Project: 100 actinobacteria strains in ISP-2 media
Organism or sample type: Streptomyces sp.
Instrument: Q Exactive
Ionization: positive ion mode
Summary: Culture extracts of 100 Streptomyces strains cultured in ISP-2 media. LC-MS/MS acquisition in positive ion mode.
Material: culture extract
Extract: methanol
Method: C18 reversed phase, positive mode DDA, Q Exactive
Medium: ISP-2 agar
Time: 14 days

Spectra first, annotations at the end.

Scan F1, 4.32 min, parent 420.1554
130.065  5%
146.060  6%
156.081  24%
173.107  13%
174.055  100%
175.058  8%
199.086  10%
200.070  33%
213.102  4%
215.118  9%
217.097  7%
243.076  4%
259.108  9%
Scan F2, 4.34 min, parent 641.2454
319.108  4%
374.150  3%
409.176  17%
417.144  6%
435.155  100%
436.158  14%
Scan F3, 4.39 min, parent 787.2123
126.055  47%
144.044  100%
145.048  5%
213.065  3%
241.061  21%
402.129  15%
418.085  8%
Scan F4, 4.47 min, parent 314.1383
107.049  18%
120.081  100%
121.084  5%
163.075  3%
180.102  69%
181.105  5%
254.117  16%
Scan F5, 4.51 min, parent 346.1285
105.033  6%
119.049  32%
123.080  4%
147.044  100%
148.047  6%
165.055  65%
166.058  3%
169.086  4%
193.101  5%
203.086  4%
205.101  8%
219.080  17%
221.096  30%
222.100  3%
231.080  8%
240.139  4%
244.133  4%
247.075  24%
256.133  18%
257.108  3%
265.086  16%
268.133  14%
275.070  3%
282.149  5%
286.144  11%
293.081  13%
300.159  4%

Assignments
F1 (420.1554): Likely formula C23H21N3O5 ([M+H]+, ion C23H22N3O5+).
Peak assignments: m/z 259.108 C14H15N2O3+; m/z 243.076 C13H11N2O3+; m/z 217.097 C12H13N2O2+; m/z 215.118 C13H15N2O+; m/z 200.070 C12H10NO2+; m/z 199.086 C12H11N2O+; m/z 174.055 C10H8NO2+; m/z 173.107 C11H13N2+; m/z 156.081 C11H10N+; m/z 146.060 C9H8NO+; m/z 130.065 C9H8N+
F2 (641.2454): No annotation.
F3 (787.2123): No confident match or formula.
F4 (314.1383): Composition C18H20NO4+; not identified further. Likely class: Carboxylic acids and derivatives.
Peak assignments: m/z 254.117 C16H16NO2+ (C2H4O2 lost); m/z 180.102 C10H14NO2+; m/z 120.081 C8H10N+; m/z 107.049 C7H7O+
F5 (346.1285): Composition C18H20NO6+; not identified further.
Peak assignments: m/z 293.081 C18H13O4+ (2 H2O + NH3 lost); m/z 268.133 C17H18NO2+ (CH2O4 lost); m/z 265.086 C17H13O3+ (CH7NO3 lost); m/z 256.133 C16H18NO2+ (C2H2O4 lost); m/z 247.075 C17H11O2+ (CH9NO4 lost); m/z 231.080 C17H11O+; m/z 221.096 C16H13O+; m/z 219.080 C16H11O+; m/z 205.101 C16H13+; m/z 203.086 C16H11+; m/z 193.101 C15H13+; m/z 165.055 C9H9O3+; m/z 147.044 C9H7O2+; m/z 123.080 C8H11O+; m/z 119.049 C8H7O+; m/z 105.033 C7H5O+
